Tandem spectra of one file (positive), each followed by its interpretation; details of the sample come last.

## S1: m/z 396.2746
60.0447 (72, C2H6NO+), 67.0544 (49, C5H7+), 69.0700 (54, C5H9+), 81.0699 (89, C6H9+), 83.0855 (33, C6H11+), 95.0855 (84, C7H11+), 102.0550 (40, C4H8NO2+), 104.0342 (64, C3H6NO3+), 107.0855 (40, C8H11+), 109.1012 (60, C8H13+), 114.0186 (36, C4H4NO3+), 119.0855 (39, C9H11+), 121.1012 (84, C9H13+), 123.1168 (38, C9H15+), 133.1012 (38, C10H13+), 135.1169 (45, C10H15+), 146.0448 (41, C5H8NO4+), 159.1168 (42, C12H15+), 219.2108 (39, C16H27+), 255.2106 (35, C19H27+), 257.2263 (79, C19H29+), 273.2208 (41, C19H29O+), 290.2476 (39, C19H32NO+), 301.2156 (100, C20H29O2+ loss of C2H9NO3), 318.2422 (35, C20H32NO2+ loss of C2H6O3), 319.2253 (45), 336.2532 (36, C20H34NO3+ loss of C2H4O2), 378.2069 (39)
Call: Ion formula C22H38NO5+; adduct and structure open. Retention time: 7.0 min.

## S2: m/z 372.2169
69.0700 (16, C5H9+), 100.0393 (9, C4H6NO2+), 107.0492 (100, C7H7O+), 108.0525 (7), 123.1167 (5, C9H15+), 126.0186 (10, C5H4NO3+), 126.0549 (5, C6H8NO2+), 136.0759 (7, C8H10NO+), 149.1325 (15, C11H17+), 156.0655 (13, C7H10NO3+), 168.0654 (6, C8H10NO3+), 178.0862 (6, C10H12NO2+), 192.1020 (16, C11H14NO2+), 196.0970 (6, C10H14NO3+), 206.0813 (36, C11H12NO3+), 232.0975 (7, C13H14NO3+), 248.1646 (14, C15H22NO2+), 249.0588 (5), 250.0714 (15), 262.1079 (7, C14H16NO4+), 274.1080 (4, C15H16NO4+ loss of C7H14), 284.1278 (5, C17H18NO3+ loss of C5H12O), 298.1438 (12, C18H20NO3+ loss of C4H10O), 300.1588 (6, C18H22NO3+ loss of C4H8O), 353.1942 (16), 354.2058 (63, C22H28NO3+ loss of H2O), 355.2094 (12), 372.2158 (36, precursor)
Call: Ion formula C22H30NO4+; adduct and structure open. Retention time: 7.1 min.

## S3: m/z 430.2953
85.0648 (5), 95.0855 (5, C7H11+), 97.0648 (7, C6H9O+), 113.0597 (5), 119.0856 (5, C9H11+), 145.1013 (5, C11H13+), 161.1325 (22, C12H17+), 163.1481 (6, C12H19+), 170.1176 (29, C9H16NO2+), 182.1176 (26, C10H16NO2+), 196.0968 (7, C10H14NO3+), 196.1334 (6, C11H18NO2+), 213.1638 (7, C16H21+), 214.1074 (100, C10H16NO4+), 215.1108 (7), 225.1638 (6, C17H21+), 269.1900 (20), 270.1931 (6), 271.2057 (49), 316.2263 (6, C20H30NO2+), 340.2269 (10, C22H30NO2+ loss of C4H10O2), 358.2375 (10, C22H32NO3+ loss of C4H8O), 388.2845 (5, C24H38NO3+ loss of C2H2O), 394.2740 (15, C26H36NO2+ loss of 2 H2O), 411.2881 (5), 412.2846 (77, C26H38NO3+ loss of H2O), 413.2966 (20), 430.2970 (15, precursor)
Call: C26H39NO4, [M+H]+: CCC(C)c1c(O)c(C(=O)C2C3C(C)CC(C)CC3C=CC2C2(C)OC2C)c(O)n1C or an isomer (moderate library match). Retention time: 6.9 min.

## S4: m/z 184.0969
72.0808 (2, C4H10N+), 83.0491 (2, C5H7O+), 97.0648 (3, C6H9O+ loss of C3H5NO2), 111.0805 (2, C7H11O+ loss of C2H3NO2), 121.0649 (3, C8H9O+ loss of CH5NO2), 124.0758 (2, C7H10NO+ loss of C2H4O2), 125.0598 (26, C7H9O2+ loss of C2H5NO), 139.0754 (36, C8H11O2+ loss of CH3NO), 140.0789 (2), 142.0499 (5, C6H8NO3+ loss of C3H6), 142.0863 (4, C7H12NO2+ loss of C2H2O), 157.0860 (5, C8H13O3+ loss of HCN), 166.0861 (10, C9H12NO2+ loss of H2O), 167.0703 (22, C9H11O3+ loss of NH3), 184.0969 (100, precursor)
Call: Likely formula C9H13NO3 ([M+H]+, ion C9H14NO3+). Retention time: 7.0 min.
Chance of each structure for C9H13NO3 [M+H]+: 3-Aipta, CC(=O)C1=C(O)C(C(C)C)NC1=O (0.15); other (0.85)

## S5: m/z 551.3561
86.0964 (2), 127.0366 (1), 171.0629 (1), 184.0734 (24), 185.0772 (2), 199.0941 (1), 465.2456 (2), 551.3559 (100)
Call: Unknown. Retention time: 7.1 min.

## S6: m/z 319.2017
124.0757 (17, C7H10NO+), 140.0342 (7, C6H6NO3+), 152.0706 (39, C8H10NO2+), 153.0784 (14, C8H11NO2+•), 278.1750 (100, C16H24NO3+ loss of C2H3N), 279.1783 (10), 319.2014 (7, precursor)
Call: Ion formula C18H27N2O3+; adduct and structure open. Another ion of the same compound would help confirm this. Retention time: 7.2 min.

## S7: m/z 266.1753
57.0702 (9, C4H9+), 69.0336 (21, C4H5O+), 69.0700 (37, C5H9+), 81.0699 (10, C6H9+), 83.0855 (14, C6H11+), 95.0856 (16, C7H11+), 97.1012 (9, C7H13+), 100.0394 (46, C4H6NO2+), 109.1012 (12, C8H13+), 111.0805 (13, C7H11O+), 111.1168 (12, C8H15+), 123.1169 (11, C9H15+), 126.0186 (48, C5H4NO3+), 126.0550 (13, C6H8NO2+), 140.0342 (9, C6H6NO3+), 144.0292 (36), 149.1325 (16, C11H17+), 154.0499 (20, C7H8NO3+), 156.0655 (32, C7H10NO3+), 167.1430 (14, C11H19O+ loss of C4H5NO2), 168.0655 (13, C8H10NO3+ loss of C7H14), 178.0862 (12, C10H12NO2+ loss of C5H12O), 192.1020 (21, C11H14NO2+ loss of C4H10O), 196.0970 (13, C10H14NO3+ loss of C5H10), 221.0808 (20), 248.1646 (61, C15H22NO2+ loss of H2O), 249.0759 (24), 266.1755 (100, precursor)
Call: Ion formula C15H24NO3+; adduct and structure open. Retention time: 7.0 min.

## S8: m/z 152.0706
81.0574 (5), 88.0043 (14), 92.0495 (48, C6H6N+ loss of C2H4O2), 93.0574 (64, C6H7N+•), 95.0492 (4, C6H7O+ loss of C2H3NO), 97.0096 (8), 107.0856 (4), 109.0523 (38, C6H7NO+•), 110.0602 (33, C6H8NO+ loss of C2H2O), 111.0202 (28), 111.0805 (10), 112.0180 (8), 122.0601 (15, C7H8NO+ loss of CH2O), 123.0679 (8), 124.0758 (100, C7H10NO+ loss of CO), 125.0598 (17, C7H9O2+ loss of HCN), 125.0791 (6), 125.0958 (4), 135.0805 (7), 138.0551 (30, C7H8NO2+ loss of CH2), 152.0706 (33, precursor)
Call: Ion formula C8H10NO2+; adduct and structure open. Retention time: 7.2 min.

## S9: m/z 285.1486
83.0491 (19, C5H7O+), 91.0542 (8, C7H7+), 93.0699 (7, C7H9+), 95.0855 (5, C7H11+), 107.0855 (11, C8H11+), 119.0855 (14, C9H11+), 131.0855 (47, C10H11+), 139.0390 (65, C7H7O3+), 141.0546 (5, C7H9O3+), 145.1012 (8, C11H13+), 151.0753 (10, C9H11O2+), 157.1011 (4, C12H13+), 167.0701 (9, C9H11O3+), 173.0960 (8, C12H13O+), 179.0700 (8, C10H11O3+), 191.0703 (15, C11H11O3+ loss of C7H10), 207.1169 (8, C16H15+ loss of C2H6O3), 209.1324 (5, C16H17+ loss of C2H4O3), 211.1116 (5, C15H15O+ loss of C3H6O2), 225.1273 (7, C16H17O+ loss of C2H4O2), 226.1350 (8, C16H18O+•), 239.1431 (4, C17H19O+ loss of CH2O2), 241.1585 (5, C17H21O+ loss of CO2), 243.1014 (6, C15H15O3+ loss of C3H6), 253.1222 (4, C17H17O2+ loss of CH4O), 257.1169 (5, C16H17O3+ loss of C2H4), 257.1532 (5, C17H21O2+ loss of CO), 285.1484 (100, precursor)
Call: Ion formula C18H21O3+; adduct and structure open. Retention time: 7.1 min.

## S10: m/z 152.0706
81.0574 (5), 87.0041 (5), 88.0043 (12), 92.0495 (49, C6H6N+ loss of C2H4O2), 93.0574 (65, C6H7N+•), 95.0492 (5, C6H7O+ loss of C2H3NO), 97.0096 (7), 109.0523 (40, C6H7NO+•), 110.0201 (5), 110.0602 (28, C6H8NO+ loss of C2H2O), 111.0202 (27), 111.0804 (7), 112.0179 (8), 122.0601 (16, C7H8NO+ loss of CH2O), 123.0682 (8), 124.0758 (100, C7H10NO+ loss of CO), 125.0598 (13, C7H9O2+ loss of HCN), 125.0791 (5), 135.0805 (6), 152.0706 (31, precursor)
Call: Ion formula C8H10NO2+; adduct and structure open. Retention time: 7.0 min.

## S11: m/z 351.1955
83.0491 (27, C5H7O+), 95.0856 (8, C7H11+), 107.0856 (8, C8H11+), 119.0855 (10, C9H11+), 123.0804 (7, C8H11O+), 133.1012 (13, C10H13+), 135.1169 (9, C10H15+), 139.0390 (100, C7H7O3+), 151.0754 (16, C9H11O2+), 157.1012 (11, C12H13+), 159.1168 (23, C12H15+), 167.0705 (15, C9H11O3+), 169.1013 (7, C13H13+), 171.1168 (13, C13H15+), 172.1247 (12, C13H16+•), 179.0704 (22, C10H11O3+), 182.1091 (7), 183.1169 (9, C14H15+), 185.1325 (9, C14H17+), 191.0703 (6, C11H11O3+), 193.0860 (10, C11H13O3+), 197.1326 (46, C15H17+), 198.1398 (15, C15H18+•), 211.1483 (6, C16H19+), 216.0655 (7), 257.1173 (12, C16H17O3+ loss of C7H10), 296.1284 (6), 351.1953 (82, precursor)
Call: Ion formula probably C23H27O3+. Retention time: 7.1 min.

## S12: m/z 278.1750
69.0700 (1, C5H9+), 97.1012 (2, C7H13+), 140.0342 (15, C6H6NO3+), 154.0499 (5, C7H8NO3+), 168.0656 (1, C8H10NO3+), 180.0654 (1, C9H10NO3+ loss of C7H14), 182.0812 (3, C9H12NO3+ loss of C7H12), 194.0813 (1, C10H12NO3+ loss of C6H12), 208.0968 (4, C11H14NO3+ loss of C5H10), 278.1750 (100, precursor)
Call: Ion formula C16H24NO3+; adduct and structure open. Retention time: 7.0 min.

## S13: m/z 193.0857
68.9972 (4, C3HO2+), 81.0334 (2, C5H5O+), 91.0542 (4, C7H7+), 105.0699 (9, C8H9+ loss of C3H4O3), 110.0601 (5), 115.0543 (3, C9H7+ loss of C2H6O3), 117.0699 (3, C9H9+ loss of C2H4O3), 119.0493 (2, C8H7O+ loss of C3H6O2), 119.0854 (3, C9H11+ loss of C2H2O3), 123.0806 (5, C8H11O+ loss of C3H2O2), 133.0649 (10, C9H9O+ loss of C2H4O2), 134.0724 (3), 135.0441 (3, C8H7O2+ loss of C3H6O), 137.0598 (3, C8H9O2+ loss of C3H4O), 137.0963 (5, C9H13O+ loss of C2O2), 140.0343 (2), 147.0805 (9, C10H11O+ loss of CH2O2), 151.0393 (2, C8H7O3+ loss of C3H6), 151.0754 (34, C9H11O2+ loss of C2H2O), 152.0693 (4), 161.0597 (5, C10H9O2+ loss of CH4O), 165.0911 (12, C10H13O2+ loss of CO), 174.0550 (18), 175.0585 (5), 175.0754 (9, C11H11O2+ loss of H2O), 177.0547 (6, C10H9O3+ loss of CH4), 178.0622 (3, C10H10O3+•), 193.0860 (100, precursor)
Call: Ion formula C11H13O3+; adduct and structure open. Retention time: 7.2 min.

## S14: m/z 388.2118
69.0700 (15, C5H9+), 83.0855 (11, C6H11+), 95.0855 (15, C7H11+), 97.1013 (10, C7H13+), 107.0492 (22, C7H7O+), 107.0855 (10, C8H11+), 109.1012 (13, C8H13+), 111.0804 (34, C7H11O+), 136.0758 (100, C8H10NO+), 149.1325 (18, C11H17+), 162.0549 (10, C9H8NO2+), 167.1430 (34, C11H19O+), 179.1066 (12, C11H15O2+), 189.1275 (10, C13H17O+), 193.1223 (11, C12H17O2+), 204.0655 (20, C11H10NO3+), 207.1378 (10, C13H19O2+), 216.0656 (17, C12H10NO3+), 217.1223 (26, C14H17O2+), 230.0812 (11, C13H12NO3+), 235.1328 (86, C14H19O3+), 248.0554 (15, C12H10NO5+), 248.1643 (13, C15H22NO2+), 296.1282 (10), 298.1440 (10, C18H20NO3+ loss of C4H10O2), 342.2064 (16, C21H28NO3+ loss of CH2O2), 352.1905 (63, C22H26NO3+ loss of 2 H2O), 370.2009 (43, C22H28NO4+ loss of H2O)
Call: Ion formula C22H30NO5+; adduct and structure open. Retention time: 7.0 min.

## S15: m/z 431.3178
85.0648 (7, C5H9O+), 113.0597 (8, C6H9O2+), 161.1324 (28, C12H17+), 214.1073 (7), 253.1951 (4, C19H25+), 271.2057 (100, C19H27O+), 272.2090 (12), 355.2628 (9, C24H35O2+ loss of C3H8O2), 412.2841 (5), 413.3048 (30, C27H41O3+ loss of H2O), 414.3083 (5), 431.3152 (12, precursor)
Call: Likely formula C27H42O4 ([M+H]+, ion C27H43O4+). Retention time: 7.1 min.

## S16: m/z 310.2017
97.1012 (11, C7H13+), 140.0342 (70, C6H6NO3+), 154.0498 (44, C7H8NO3+), 168.0655 (10, C8H10NO3+), 182.0812 (15, C9H12NO3+), 196.0970 (6, C10H14NO3+), 208.0968 (13, C11H14NO3+), 222.1127 (5, C12H16NO3+ loss of C5H12O), 278.1750 (100, C16H24NO3+ loss of CH4O), 279.1783 (12), 292.1906 (31, C17H26NO3+ loss of H2O)
Call: Ion formula C17H28NO4+; adduct and structure open. Retention time: 7.0 min.

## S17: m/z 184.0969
72.0808 (2, C4H10N+), 83.0492 (2, C5H7O+), 93.0699 (2, C7H9+ loss of C2H5NO3), 97.0648 (4, C6H9O+ loss of C3H5NO2), 111.0805 (2, C7H11O+ loss of C2H3NO2), 121.0649 (3, C8H9O+ loss of CH5NO2), 124.0758 (2, C7H10NO+ loss of C2H4O2), 125.0598 (26, C7H9O2+ loss of C2H5NO), 139.0754 (36, C8H11O2+ loss of CH3NO), 140.0789 (2), 142.0499 (5, C6H8NO3+ loss of C3H6), 142.0864 (4, C7H12NO2+ loss of C2H2O), 157.0860 (5, C8H13O3+ loss of HCN), 166.0862 (10, C9H12NO2+ loss of H2O), 167.0703 (22, C9H11O3+ loss of NH3), 184.0969 (100, precursor)
Call: Likely formula C9H13NO3 ([M+H]+, ion C9H14NO3+). Retention time: 7.2 min.
Chance of each structure for C9H13NO3 [M+H]+: 3-Aipta, CC(=O)C1=C(O)C(C(C)C)NC1=O (0.15); other (0.85)

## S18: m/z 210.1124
112.0394 (17, C5H6NO2+ loss of C6H10O), 150.0550 (4, C8H8NO2+ loss of C3H8O), 154.0499 (100, C7H8NO3+ loss of C4H8), 168.0656 (11, C8H10NO3+ loss of C3H6), 210.1126 (7, precursor)
Call: Ion formula C11H16NO3+; adduct and structure open. Retention time: 6.9 min.

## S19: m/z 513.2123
120.0808 (14, C8H10N+), 123.1168 (5, C9H15+), 131.0491 (34, C9H7O+), 145.0760 (21, C9H9N2+), 184.1696 (6), 233.1074 (6, C16H13N2+), 255.2316 (6), 261.1022 (36, C17H13N2O+), 262.1079 (6), 263.1177 (8, C17H15N2O+), 275.1179 (100, C18H15N2O+), 276.1209 (11), 312.2895 (13), 330.1237 (10, C20H16N3O2+), 477.1916 (9, C29H25N4O3+ loss of 2 H2O), 495.2025 (49, C29H27N4O4+ loss of H2O), 496.2059 (8)
Call: Likely formula C29H28N4O5 ([M+H]+, ion C29H29N4O5+). Class: Carboxylic acids and derivatives. Retention time: 7.0 min.

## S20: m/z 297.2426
62.0603 (37), 67.0544 (30, C5H7+), 69.0700 (20, C5H9+), 71.0856 (90, C5H11+), 81.0699 (51, C6H9+), 83.0856 (19, C6H11+), 93.0699 (18, C7H9+), 95.0856 (50, C7H11+), 97.1012 (19, C7H13+), 99.0805 (96, C6H11O+), 107.0492 (22, C7H7O+), 107.0855 (19, C8H11+), 109.1012 (26, C8H13+), 119.0856 (21, C9H11+), 121.1012 (20, C9H13+), 135.0806 (18, C9H11O+), 139.0390 (30), 140.0342 (63), 143.0856 (52, C11H11+), 147.1169 (58, C11H15+), 154.0500 (24), 165.1274 (23, C11H17O+), 192.1021 (29), 216.0657 (21), 261.2213 (28, C18H29O+ loss of 2 H2O), 278.1752 (40), 279.1799 (44), 279.2317 (100, C18H31O2+ loss of H2O)
Call: Ion formula C18H33O3+; adduct and structure open. Retention time: 6.9 min.

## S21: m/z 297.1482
83.0491 (4, C5H7O+), 119.0855 (11, C9H11+), 131.0856 (2, C10H11+), 139.0390 (10, C7H7O3+), 140.0340 (3), 143.0855 (45, C11H11+), 144.0915 (3), 145.1012 (2, C11H13+), 157.1011 (5, C12H13+), 185.0961 (7, C13H13O+), 191.0703 (8, C11H11O3+), 194.1089 (2), 195.1169 (3, C15H15+), 206.1090 (7, C16H14+•), 209.1323 (4, C16H17+ loss of C3H4O3), 219.1167 (5, C17H15+ loss of C2H6O3), 221.1324 (8, C17H17+ loss of C2H4O3), 223.1117 (4, C16H15O+ loss of C3H6O2), 236.1195 (3), 237.1272 (7, C17H17O+ loss of C2H4O2), 238.1350 (9, C17H18O+•), 247.1118 (4, C18H15O+ loss of CH6O2), 251.1431 (7, C18H19O+ loss of CH2O2), 253.1588 (3, C18H21O+ loss of CO2), 265.1223 (5, C18H17O2+ loss of CH4O), 278.1750 (4), 279.1383 (2, C19H19O2+ loss of H2O), 297.1484 (100, precursor)
Call: Ion formula C19H21O3+; adduct and structure open. Retention time: 7.1 min.

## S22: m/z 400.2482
79.0543 (9, C6H7+), 81.0699 (12, C6H9+), 84.0444 (12, C4H6NO+), 93.0699 (9, C7H9+), 95.0855 (11, C7H11+), 105.0700 (21, C8H9+), 107.0856 (19, C8H11+), 109.1013 (9, C8H13+), 119.0856 (10, C9H11+), 121.1012 (8, C9H13+), 131.0856 (8, C10H11+), 133.1012 (7, C10H13+), 139.0391 (10), 145.1013 (29, C11H13+), 152.0343 (7, C7H6NO3+), 152.0706 (7, C8H10NO2+), 159.1168 (13, C12H15+), 163.1481 (7, C12H19+), 178.0862 (15, C10H12NO2+), 182.0812 (7, C9H12NO3+), 188.0554 (11), 196.0969 (35, C10H14NO3+), 200.0921 (9), 201.1639 (100, C15H21+), 202.1674 (8), 229.1951 (7), 382.2366 (18, C24H32NO3+ loss of H2O), 400.2470 (36, precursor)
Call: Formula C24H33NO4, ion [M+H]+. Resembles Altersetin (C(C=CC)=CC1C=CC2CC(C)CCC2C1(C)C(O)=C1C(=O)C(C(C)O)N=C1O) but not peak for peak; possibly an isomer. Ambiguous: CC=CC=CC1C=CC2CC(C)CCC2C1(C)C(=O)c1c(O)[nH]c(C(C)O)c1O fits too. Retention time: 7.1 min.

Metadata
Study organism: Alternaria
MS platform: Q Exactive
Study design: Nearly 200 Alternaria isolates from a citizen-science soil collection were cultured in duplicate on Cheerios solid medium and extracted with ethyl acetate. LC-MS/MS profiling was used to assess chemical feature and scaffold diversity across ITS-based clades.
Material: fungal culture extract
Extract: ethyl acetate
Time: 3 weeks
Method: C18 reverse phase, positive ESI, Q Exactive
Study: Chemical and Genetic Fungal Diversity
MassIVE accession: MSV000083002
